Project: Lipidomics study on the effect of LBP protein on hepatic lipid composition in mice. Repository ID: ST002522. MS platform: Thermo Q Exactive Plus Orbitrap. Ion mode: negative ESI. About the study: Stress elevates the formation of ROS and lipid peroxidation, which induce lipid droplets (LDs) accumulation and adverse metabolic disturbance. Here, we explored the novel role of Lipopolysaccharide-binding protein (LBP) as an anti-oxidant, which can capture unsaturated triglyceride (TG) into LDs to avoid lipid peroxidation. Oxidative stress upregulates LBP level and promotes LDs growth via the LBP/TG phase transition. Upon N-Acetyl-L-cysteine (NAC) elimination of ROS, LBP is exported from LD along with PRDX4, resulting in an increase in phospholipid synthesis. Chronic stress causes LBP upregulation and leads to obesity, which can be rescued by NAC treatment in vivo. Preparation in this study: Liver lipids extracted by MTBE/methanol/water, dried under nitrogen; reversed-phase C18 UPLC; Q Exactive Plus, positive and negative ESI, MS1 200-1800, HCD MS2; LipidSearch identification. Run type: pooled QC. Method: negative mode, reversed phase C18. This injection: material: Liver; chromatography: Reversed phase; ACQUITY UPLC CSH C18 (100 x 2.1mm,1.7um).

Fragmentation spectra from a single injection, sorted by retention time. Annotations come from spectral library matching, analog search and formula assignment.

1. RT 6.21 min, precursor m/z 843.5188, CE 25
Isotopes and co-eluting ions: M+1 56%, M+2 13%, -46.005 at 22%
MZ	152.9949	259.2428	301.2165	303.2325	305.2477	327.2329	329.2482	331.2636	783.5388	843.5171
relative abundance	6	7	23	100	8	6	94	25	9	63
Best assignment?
Fragments are those of a phosphatidylglycerol (or its isomer BMP). Mass fits PG 20:4_22:5, C48H77O10P, as [M-H]-.
Assigned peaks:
152.9949 C3H6O5P-
259.2428 C19H31-
301.2165 C20H29O2-
303.2325 C20H31O2-
305.2477 C20H33O2-
327.2329 C22H31O2-
329.2482 C22H33O2-
331.2636 C22H35O2-
843.5171 precursor

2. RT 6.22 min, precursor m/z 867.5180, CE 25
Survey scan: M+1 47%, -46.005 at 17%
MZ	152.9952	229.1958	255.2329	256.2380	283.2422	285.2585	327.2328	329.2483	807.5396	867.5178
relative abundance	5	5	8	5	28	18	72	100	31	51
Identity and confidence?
[M-H]- of PG 22:5_22:6, C50H77O10P (rule-based lipid annotation).
Assigned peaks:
152.9952 C3H6O5P-
229.1958 C17H25-
255.2329 C16H31O2-
283.2422 C21H31-
285.2585 C21H33-
327.2328 C22H31O2-
329.2483 C22H33O2-
867.5178 precursor

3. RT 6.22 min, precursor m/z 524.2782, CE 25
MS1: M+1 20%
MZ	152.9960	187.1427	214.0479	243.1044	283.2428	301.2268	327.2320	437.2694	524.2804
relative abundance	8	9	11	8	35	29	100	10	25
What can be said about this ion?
LPE 22:6, C27H44NO7P, [M-H]-; lysophosphatidylethanolamine by its class-specific fragments.
Assigned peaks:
152.9960 C3H6O5P-
214.0479 C5H13NO6P-
283.2428 C21H31-
327.2320 C22H31O2-
524.2804 precursor

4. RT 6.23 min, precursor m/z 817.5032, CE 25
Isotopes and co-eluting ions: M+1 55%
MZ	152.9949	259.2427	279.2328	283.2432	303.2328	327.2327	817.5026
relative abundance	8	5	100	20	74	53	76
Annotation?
Level 3: PG 40:8 | C46H75O10P | [M-H]-. Only the total of carbons and double bonds is known.
Assigned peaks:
152.9949 C3H6O5P-
259.2427 C19H31-
279.2328 C18H31O2-
283.2432 C21H31-
303.2328 C20H31O2-
327.2327 C22H31O2-
817.5026 precursor

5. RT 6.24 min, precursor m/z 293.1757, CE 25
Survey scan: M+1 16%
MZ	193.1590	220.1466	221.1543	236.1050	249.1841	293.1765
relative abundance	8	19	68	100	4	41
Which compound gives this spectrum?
Likely formula C17H26O4 ([M-H]-, ion C17H25O4-). Confidence 0.98.
Assigned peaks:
193.1590 C13H21O-
220.1466 C14H20O2-•
221.1543 C14H21O2- (loss of C3H4O2)
236.1050 C13H16O4-•
293.1765 precursor
Ranked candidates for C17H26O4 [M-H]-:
CC(C)(C)C1=CC(O)(CCC(=O)O)C=C(C(C)(C)C)C1=O (0.36)
CCOC(=O)C1=CC(O)(C(C)(C)C)C(=O)C(C(C)(C)C)=C1 (0.04)
(3,5-ditert-butyl-4-hydroxyphenyl) 3-hydroxypropanoate, CC(C)(C)c1cc(OC(=O)CCO)cc(C(C)(C)C)c1O (0.04)
something else (0.56)

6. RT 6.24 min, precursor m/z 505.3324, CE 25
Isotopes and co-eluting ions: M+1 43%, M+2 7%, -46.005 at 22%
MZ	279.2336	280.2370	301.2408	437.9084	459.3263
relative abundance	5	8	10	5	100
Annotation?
The ion is C33H45O4-. Confidence 0.98.
Assigned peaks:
279.2336 C18H31O2-
459.3263 C32H43O2- (loss of CH2O2)

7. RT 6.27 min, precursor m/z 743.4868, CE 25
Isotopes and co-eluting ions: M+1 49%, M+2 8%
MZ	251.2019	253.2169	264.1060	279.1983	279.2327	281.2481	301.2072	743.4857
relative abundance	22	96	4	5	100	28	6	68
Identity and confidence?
Likely formula C40H73O10P ([M-H]-, ion C40H72O10P-). Confidence 1.00.
Assigned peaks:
251.2019 C16H27O2-
253.2169 C16H29O2-
279.2327 C18H31O2-
281.2481 C18H33O2-
743.4857 precursor

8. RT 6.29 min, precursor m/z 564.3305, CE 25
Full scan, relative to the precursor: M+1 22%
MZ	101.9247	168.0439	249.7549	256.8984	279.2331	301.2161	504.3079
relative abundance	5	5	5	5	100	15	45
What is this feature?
Fragments are those of a lysophosphatidylcholine. Mass fits LPC 18:2, C26H50NO7P, as [M+HCOO]-. The chain is known only by its carbons and double bonds.
Assigned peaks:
168.0439 C4H11NO4P-
279.2331 C18H31O2-
504.3079 C25H47NO7P- (loss of C2H4O2)

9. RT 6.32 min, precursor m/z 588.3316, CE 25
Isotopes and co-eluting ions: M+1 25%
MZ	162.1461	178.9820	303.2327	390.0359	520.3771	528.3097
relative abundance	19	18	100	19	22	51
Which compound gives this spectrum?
Level 3: LPC 20:4 | C28H50NO7P | [M+HCOO]-. Double-bond position and branching are not determined.
Assigned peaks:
303.2327 C20H31O2-
528.3097 C27H47NO7P- (loss of C2H4O2)

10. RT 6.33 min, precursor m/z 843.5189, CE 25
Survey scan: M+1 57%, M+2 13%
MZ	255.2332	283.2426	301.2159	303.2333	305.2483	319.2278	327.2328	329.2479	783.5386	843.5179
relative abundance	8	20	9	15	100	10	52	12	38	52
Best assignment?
Level 3: PG 20:3_22:6 | C48H77O10P | [M-H]-. Chain lengths come from the fragments; sn-positions and double-bond positions are open.
Assigned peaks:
255.2332 C16H31O2-
283.2426 C21H31-
303.2333 C20H31O2-
305.2483 C20H33O2-
319.2278 C20H31O3-
327.2328 C22H31O2-
329.2479 C22H33O2-
843.5179 precursor

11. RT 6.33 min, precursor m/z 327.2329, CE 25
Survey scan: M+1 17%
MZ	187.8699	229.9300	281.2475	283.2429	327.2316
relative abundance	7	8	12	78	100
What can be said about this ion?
The ion is C22H31O2-. Possibly formed in the source. Confidence 0.94.
Assigned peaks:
283.2429 C21H31- (loss of CO2)
327.2316 precursor

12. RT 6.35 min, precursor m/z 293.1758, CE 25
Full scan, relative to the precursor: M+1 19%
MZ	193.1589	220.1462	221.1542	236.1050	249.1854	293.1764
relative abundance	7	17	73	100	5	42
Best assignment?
The ion is C17H25O4-. Confidence 1.00.
Assigned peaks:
193.1589 C13H21O-
220.1462 C14H20O2-•
221.1542 C14H21O2- (loss of C3H4O2)
236.1050 C13H16O4-•
249.1854 C16H25O2- (loss of CO2)
293.1764 precursor

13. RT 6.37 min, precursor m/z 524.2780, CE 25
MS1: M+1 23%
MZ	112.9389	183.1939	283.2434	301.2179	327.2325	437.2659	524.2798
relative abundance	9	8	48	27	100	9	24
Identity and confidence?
Likely formula C27H44NO7P ([M-H]-, ion C27H43NO7P-). Class: Glycerophospholipids. Confidence 0.94.
Assigned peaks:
283.2434 C21H31-
301.2179 C20H29O2-
327.2325 C22H31O2-
524.2798 precursor

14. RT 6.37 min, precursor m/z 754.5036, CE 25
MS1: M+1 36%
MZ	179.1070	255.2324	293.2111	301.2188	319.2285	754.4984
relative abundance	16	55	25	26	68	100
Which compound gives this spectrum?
Likely formula C41H74NO9P ([M-H]-, ion C41H73NO9P-). Class: Glycerophospholipids. Confidence 0.99.
Assigned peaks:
179.1070 C11H15O2-
255.2324 C16H31O2-
293.2111 C18H29O3-
319.2285 C20H31O3-
754.4984 precursor

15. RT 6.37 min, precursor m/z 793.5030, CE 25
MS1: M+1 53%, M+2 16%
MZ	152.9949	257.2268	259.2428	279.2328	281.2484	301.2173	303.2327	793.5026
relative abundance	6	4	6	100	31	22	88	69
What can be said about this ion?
PG 18:2_20:4, C44H75O10P, [M-H]-; phosphatidylglycerol (or its isomer BMP) by its class-specific fragments. Double-bond positions are not determined.
Assigned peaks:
152.9949 C3H6O5P-
257.2268 C19H29-
259.2428 C19H31-
279.2328 C18H31O2-
281.2484 C18H33O2-
301.2173 C20H29O2-
303.2327 C20H31O2-
793.5026 precursor

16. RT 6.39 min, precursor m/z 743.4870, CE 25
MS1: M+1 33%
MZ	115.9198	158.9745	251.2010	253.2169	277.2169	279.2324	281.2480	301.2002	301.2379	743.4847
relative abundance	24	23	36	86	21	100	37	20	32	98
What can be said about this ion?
Likely formula C40H73O10P ([M-H]-, ion C40H72O10P-). Class: Glycerophospholipids. Confidence 0.93.
Assigned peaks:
251.2010 C16H27O2-
253.2169 C16H29O2-
277.2169 C18H29O2-
279.2324 C18H31O2-
281.2480 C18H33O2-
301.2379 C17H33O4-
743.4847 precursor

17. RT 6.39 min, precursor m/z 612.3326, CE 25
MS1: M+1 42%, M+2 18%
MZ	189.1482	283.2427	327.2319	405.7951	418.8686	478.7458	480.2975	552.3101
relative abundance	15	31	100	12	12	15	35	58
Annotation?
[M+HCOO]- of LPC 22:6, C30H50NO7P (rule-based lipid annotation). Double-bond position and branching are not determined.
Assigned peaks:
283.2427 C21H31-
327.2319 C22H31O2-
552.3101 C29H47NO7P- (loss of C2H4O2)

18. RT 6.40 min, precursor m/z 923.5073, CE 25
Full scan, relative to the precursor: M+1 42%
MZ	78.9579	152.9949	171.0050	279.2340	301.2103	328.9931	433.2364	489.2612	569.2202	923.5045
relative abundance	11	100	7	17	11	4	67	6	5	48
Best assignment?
*OCC(O)COP(=O)(O)OCC(O)COP(=O)(O)OCC(O)CO* with * = 2 chains, 36:4 in total, C45H82O15P2, [M-H]- (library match).
Assigned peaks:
152.9949 C3H6O5P-
433.2364 C21H38O7P-
489.2612 C24H42O8P-
923.5045 precursor

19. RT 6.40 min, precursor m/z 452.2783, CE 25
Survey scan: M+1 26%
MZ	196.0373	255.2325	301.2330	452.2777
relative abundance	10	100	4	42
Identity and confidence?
Lipid: LPE 16:0 (C21H44NO7P, [M-H]-). The spectrum gives chain length, not branching or attachment site.
Assigned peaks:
196.0373 C5H11NO5P-
255.2325 C16H31O2-
452.2777 precursor

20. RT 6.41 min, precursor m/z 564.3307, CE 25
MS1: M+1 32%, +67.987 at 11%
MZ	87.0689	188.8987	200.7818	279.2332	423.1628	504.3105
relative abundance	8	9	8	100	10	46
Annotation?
lysophosphatidylcholine; LPC 18:2; C26H50NO7P; [M+HCOO]-. The chain is known only by its carbons and double bonds.
Assigned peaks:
279.2332 C18H31O2-
504.3105 C25H47NO7P- (loss of C2H4O2)

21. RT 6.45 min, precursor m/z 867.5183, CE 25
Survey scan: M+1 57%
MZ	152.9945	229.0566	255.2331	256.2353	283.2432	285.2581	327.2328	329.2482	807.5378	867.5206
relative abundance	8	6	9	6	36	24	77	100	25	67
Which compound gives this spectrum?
Head-group and chain ions give phosphatidylglycerol (or its isomer BMP): PG 22:5_22:6, C50H77O10P, [M-H]-. Chain lengths come from the fragments; sn-positions and double-bond positions are open.
Assigned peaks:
255.2331 C16H31O2-
283.2432 C21H31-
285.2581 C21H33-
327.2328 C22H31O2-
329.2482 C22H33O2-
867.5206 precursor

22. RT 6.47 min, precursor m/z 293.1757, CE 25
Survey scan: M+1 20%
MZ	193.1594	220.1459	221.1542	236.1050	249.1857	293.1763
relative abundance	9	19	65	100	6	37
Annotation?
The ion is C17H25O4-. Confidence 1.00.
Assigned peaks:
193.1594 C13H21O-
220.1459 C14H20O2-•
221.1542 C14H21O2- (loss of C3H4O2)
236.1050 C13H16O4-•
249.1857 C16H25O2- (loss of CO2)
293.1763 precursor

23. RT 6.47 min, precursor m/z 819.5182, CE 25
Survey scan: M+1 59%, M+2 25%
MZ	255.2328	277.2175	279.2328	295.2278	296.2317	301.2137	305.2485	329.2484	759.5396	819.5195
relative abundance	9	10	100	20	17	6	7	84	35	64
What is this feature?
[M-H]- of PG 18:2_22:5, C46H77O10P (rule-based lipid annotation). Chain lengths come from the fragments; sn-positions and double-bond positions are open.
Assigned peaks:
255.2328 C16H31O2-
277.2175 C18H29O2-
279.2328 C18H31O2-
295.2278 C18H31O3-
305.2485 C20H33O2-
329.2484 C22H33O2-
819.5195 precursor

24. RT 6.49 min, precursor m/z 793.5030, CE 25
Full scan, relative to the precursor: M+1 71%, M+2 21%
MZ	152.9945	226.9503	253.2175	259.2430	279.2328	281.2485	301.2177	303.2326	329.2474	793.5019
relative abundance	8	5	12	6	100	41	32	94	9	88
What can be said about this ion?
phosphatidylglycerol (or its isomer BMP); PG 38:6; C44H75O10P; [M-H]-.
Assigned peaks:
253.2175 C16H29O2-
259.2430 C19H31-
279.2328 C18H31O2-
281.2485 C18H33O2-
301.2177 C20H29O2-
303.2326 C20H31O2-
329.2474 C22H33O2-
793.5019 precursor

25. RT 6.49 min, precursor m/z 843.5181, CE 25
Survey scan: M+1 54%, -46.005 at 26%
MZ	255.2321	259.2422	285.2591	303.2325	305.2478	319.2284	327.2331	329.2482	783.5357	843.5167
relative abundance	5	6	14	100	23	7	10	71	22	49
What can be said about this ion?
phosphatidylglycerol (or its isomer BMP); PG 20:4_22:5; C48H77O10P; [M-H]-. Chain lengths come from the fragments; sn-positions and double-bond positions are open.
Assigned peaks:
255.2321 C16H31O2-
259.2422 C19H31-
285.2591 C21H33-
303.2325 C20H31O2-
305.2478 C20H33O2-
319.2284 C20H31O3-
327.2331 C22H31O2-
329.2482 C22H33O2-
843.5167 precursor

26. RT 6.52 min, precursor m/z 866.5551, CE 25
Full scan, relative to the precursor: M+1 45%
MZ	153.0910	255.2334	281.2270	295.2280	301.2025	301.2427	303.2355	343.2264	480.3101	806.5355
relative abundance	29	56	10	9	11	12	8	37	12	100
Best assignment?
Lipid PC 38:6;O (C46H80NO9P, [M+HCOO]-); chains and positions are not fixed. Confidence 0.92.
Assigned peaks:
153.0910 C9H13O2-
255.2334 C16H31O2-
281.2270 C21H29-
295.2280 C18H31O3-
301.2025 C16H29O5-
480.3101 C23H47NO7P-
806.5355 C45H77NO9P- (loss of C2H4O2)

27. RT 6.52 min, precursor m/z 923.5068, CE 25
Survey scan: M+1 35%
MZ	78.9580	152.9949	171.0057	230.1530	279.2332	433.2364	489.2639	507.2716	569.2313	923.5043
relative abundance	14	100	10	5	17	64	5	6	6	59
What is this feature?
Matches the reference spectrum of *OCC(O)COP(=O)(O)OCC(O)COP(=O)(O)OCC(O)CO* with * = 2 chains, 36:4 in total: C45H82O15P2, ion [M-H]-.
Assigned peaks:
152.9949 C3H6O5P-
171.0057 C3H8O6P-
279.2332 C18H31O2-
433.2364 C21H38O7P-
489.2639 C31H37O5-
507.2716 C24H44O9P-
923.5043 precursor

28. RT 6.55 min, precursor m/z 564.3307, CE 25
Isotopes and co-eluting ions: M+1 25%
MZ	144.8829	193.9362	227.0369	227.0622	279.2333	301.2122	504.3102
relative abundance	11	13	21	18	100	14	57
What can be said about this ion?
Level 3: LPC 18:2 | C26H50NO7P | [M+HCOO]-. Double-bond position and branching are not determined.
Assigned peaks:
279.2333 C18H31O2-
504.3102 C25H47NO7P- (loss of C2H4O2)

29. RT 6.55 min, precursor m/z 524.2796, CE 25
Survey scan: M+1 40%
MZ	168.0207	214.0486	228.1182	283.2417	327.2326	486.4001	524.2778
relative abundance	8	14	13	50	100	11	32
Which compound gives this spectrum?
[M-H]- of LPE 22:6, C27H44NO7P (rule-based lipid annotation). Double-bond position and branching are not determined.
Assigned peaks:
214.0486 C5H13NO6P-
327.2326 C22H31O2-
524.2778 precursor

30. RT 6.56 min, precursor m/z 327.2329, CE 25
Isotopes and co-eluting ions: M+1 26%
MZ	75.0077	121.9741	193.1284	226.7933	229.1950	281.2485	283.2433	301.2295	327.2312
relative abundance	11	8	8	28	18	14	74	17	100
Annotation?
The ion is C22H31O2-. Possibly formed in the source. Confidence 0.96.
Assigned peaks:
229.1950 C17H25- (loss of C5H6O2)
283.2433 C21H31- (loss of CO2)
327.2312 precursor
